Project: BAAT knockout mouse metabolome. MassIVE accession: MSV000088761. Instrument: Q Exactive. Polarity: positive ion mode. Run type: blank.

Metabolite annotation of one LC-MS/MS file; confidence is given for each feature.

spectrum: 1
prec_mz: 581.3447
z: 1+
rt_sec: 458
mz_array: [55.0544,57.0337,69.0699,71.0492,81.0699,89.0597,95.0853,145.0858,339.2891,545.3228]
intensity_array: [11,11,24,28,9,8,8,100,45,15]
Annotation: C28H54O10P+; most likely C28H53O10P as [M+H]+. No structure assigned. (p = 0.97).
Peak assignments: 55.0544: C4H7+; 57.0337: C3H5O+; 69.0699: C5H9+; 71.0492: C4H7O+; 81.0699: C6H9+; 89.0597: C4H9O2+; 95.0853: C7H11+; 145.0858: C7H13O3+; 339.2891: C21H39O3+; 545.3228: C28H50O8P+ (2 H2O lost)

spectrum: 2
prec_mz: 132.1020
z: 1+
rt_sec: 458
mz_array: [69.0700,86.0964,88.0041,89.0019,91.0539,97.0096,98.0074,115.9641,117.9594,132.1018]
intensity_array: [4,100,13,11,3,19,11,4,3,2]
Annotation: C6H14NO2+; most likely C6H13NO2 as [M+H]+. No structure assigned. (p = 1.00).
Ranked candidates for C6H13NO2 [M+H]+: Leucine, CC(C)CC(N)C(=O)O (13%); Isoleucine, CCC(C)C(N)C(=O)O (6%); Norleucine, CCCCC(N)C(=O)O (4%); other (77%)
Peak assignments: 86.0964: C5H12N+ (CH2O2 lost); 132.1018: C6H14NO2+ precursor

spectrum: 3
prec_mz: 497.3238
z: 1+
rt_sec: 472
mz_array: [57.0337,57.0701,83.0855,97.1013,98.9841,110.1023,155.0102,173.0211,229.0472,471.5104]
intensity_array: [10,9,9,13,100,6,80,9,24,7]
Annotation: [M+H]+ of LPG O-18:1, C24H49O8P. (p = 0.93).
Peak assignments: 57.0337: C3H5O+; 57.0701: C4H9+; 83.0855: C6H11+; 97.1013: C7H13+; 98.9841: H4O4P+; 155.0102: C3H8O5P+; 173.0211: C3H10O6P+; 229.0472: C6H14O7P+

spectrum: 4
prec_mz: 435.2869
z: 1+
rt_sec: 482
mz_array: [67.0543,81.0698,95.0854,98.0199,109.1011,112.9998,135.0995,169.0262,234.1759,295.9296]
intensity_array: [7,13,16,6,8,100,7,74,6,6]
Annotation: C22H44O6P+; most likely C22H43O6P as [M+H]+. No structure assigned. (p = 0.95).
Ranked candidates for C22H43O6P [M+H]+: CCCCCCCCC=CCCCCCCC=COCC(O)COP(=O)(O)OC (in silico) (15%); other (85%)
Peak assignments: 67.0543: C5H7+; 81.0698: C6H9+; 95.0854: C7H11+; 109.1011: C8H13+; 112.9998: CH6O4P+; 169.0262: C4H10O5P+

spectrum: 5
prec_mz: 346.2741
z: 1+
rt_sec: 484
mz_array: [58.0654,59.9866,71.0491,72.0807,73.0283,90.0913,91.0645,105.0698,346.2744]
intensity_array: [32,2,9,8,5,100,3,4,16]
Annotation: Ion C22H36NO2+; neutral C22H35NO2, RDBE 6; structure open.
Peak assignments: 58.0654: C3H8N+; 71.0491: C4H7O+; 72.0807: C4H10N+; 73.0283: C3H5O2+; 90.0913: C4H12NO+; 105.0698: C8H9+; 346.2744: C22H36NO2+ precursor

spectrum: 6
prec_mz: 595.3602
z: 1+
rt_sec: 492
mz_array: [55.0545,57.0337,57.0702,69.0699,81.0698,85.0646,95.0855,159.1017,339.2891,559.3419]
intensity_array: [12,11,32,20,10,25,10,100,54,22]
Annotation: Tentative composition C29H56O10P+.
Peak assignments: 55.0545: C4H7+; 57.0337: C3H5O+; 57.0702: C4H9+; 69.0699: C5H9+; 81.0698: C6H9+; 85.0646: C5H9O+; 95.0855: C7H11+; 159.1017: C8H15O3+; 339.2891: C21H39O3+

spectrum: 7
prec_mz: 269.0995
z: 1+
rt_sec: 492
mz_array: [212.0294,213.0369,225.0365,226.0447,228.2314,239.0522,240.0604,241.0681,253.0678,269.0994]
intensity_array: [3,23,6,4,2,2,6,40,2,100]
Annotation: [M+H]+, C17H16OS, CCc1cc(CC)c2sc3ccccc3c(=O)c2c1, 2,4-Diethyl-thioxanthen-9-one [level 2].
Peak assignments: 213.0369: C13H9OS+ (C4H8 lost); 225.0365: C14H9OS+ (C3H8 lost); 226.0447: C14H10OS+•; 239.0522: C15H11OS+ (C2H6 lost); 240.0604: C15H12OS+•; 241.0681: C15H13OS+ (C2H4 lost); 253.0678: C16H13OS+ (CH4 lost); 269.0994: C17H17OS+ precursor

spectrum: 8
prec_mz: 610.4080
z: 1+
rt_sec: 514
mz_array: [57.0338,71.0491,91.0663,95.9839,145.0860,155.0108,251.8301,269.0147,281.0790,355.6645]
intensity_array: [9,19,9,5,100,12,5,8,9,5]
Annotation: Composition C30H61NO9P+; not identified further. Likely class: Glycerophospholipids. (p = 0.94).
Peak assignments: 57.0338: C3H5O+; 71.0491: C4H7O+; 145.0860: C7H13O3+; 155.0108: C3H8O5P+; 281.0790: C10H18O7P+

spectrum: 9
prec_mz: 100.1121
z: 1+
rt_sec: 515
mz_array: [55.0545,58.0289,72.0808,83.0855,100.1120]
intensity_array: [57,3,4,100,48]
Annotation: Composition C6H14N+; not identified further. (p = 1.00).
Peak assignments: 55.0545: C4H7+ (C2H7N lost); 72.0808: C4H10N+ (C2H4 lost); 83.0855: C6H11+ (NH3 lost); 100.1120: C6H14N+ precursor

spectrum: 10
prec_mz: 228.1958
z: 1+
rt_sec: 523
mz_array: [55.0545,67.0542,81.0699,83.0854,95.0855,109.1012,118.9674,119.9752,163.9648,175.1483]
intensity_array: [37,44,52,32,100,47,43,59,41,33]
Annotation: Composition C13H26NO2+; not identified further. (p = 0.99).
Peak assignments: 55.0545: C4H7+; 67.0542: C5H7+; 81.0699: C6H9+; 83.0854: C6H11+; 95.0855: C7H11+; 109.1012: C8H13+; 175.1483: C13H19+ (2 H2O + NH3 lost)

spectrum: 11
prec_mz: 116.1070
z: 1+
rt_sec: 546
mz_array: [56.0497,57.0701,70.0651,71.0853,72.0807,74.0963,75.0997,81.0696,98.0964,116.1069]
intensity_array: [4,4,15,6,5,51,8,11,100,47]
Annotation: Composition C6H14NO+; not identified further. (p = 1.00).
Peak assignments: 56.0497: C3H6N+ (C3H8O lost); 57.0701: C4H9+ (C2H5NO lost); 70.0651: C4H8N+ (C2H6O lost); 71.0853: C5H11+ (CH3NO lost); 72.0807: C4H10N+ (C2H4O lost); 74.0963: C4H12N+ (C2H2O lost); 81.0696: C6H9+ (H2O + NH3 lost); 98.0964: C6H12N+ (H2O lost); 116.1069: C6H14NO+ precursor

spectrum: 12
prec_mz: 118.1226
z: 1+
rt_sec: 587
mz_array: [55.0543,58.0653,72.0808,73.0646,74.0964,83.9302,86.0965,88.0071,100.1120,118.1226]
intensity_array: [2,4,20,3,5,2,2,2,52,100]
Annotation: N,N-Diethylethanolamine, CCN(CC)CCO; C6H15NO, [M+H]+. No standard was run. (p = 0.95).
Ranked candidates for C6H15NO [M+H]+: N,N-Diethylethanolamine, CCN(CC)CCO (95%); other (5%)
Peak assignments: 58.0653: C3H8N+ (C3H8O lost); 72.0808: C4H10N+ (C2H6O lost); 73.0646: C4H9O+ (C2H7N lost); 74.0964: C4H12N+ (C2H4O lost); 86.0965: C5H12N+ (CH4O lost); 100.1120: C6H14N+ (H2O lost); 118.1226: C6H16NO+ precursor

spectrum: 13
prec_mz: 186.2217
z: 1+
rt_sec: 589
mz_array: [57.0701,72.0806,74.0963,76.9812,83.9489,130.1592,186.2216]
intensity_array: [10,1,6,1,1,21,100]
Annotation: Composition C12H28N+; not identified further. Likely class: Organonitrogen compounds. (p = 1.00).
Peak assignments: 57.0701: C4H9+; 72.0806: C4H10N+; 74.0963: C4H12N+; 130.1592: C8H20N+ (C4H8 lost); 186.2216: C12H28N+ precursor
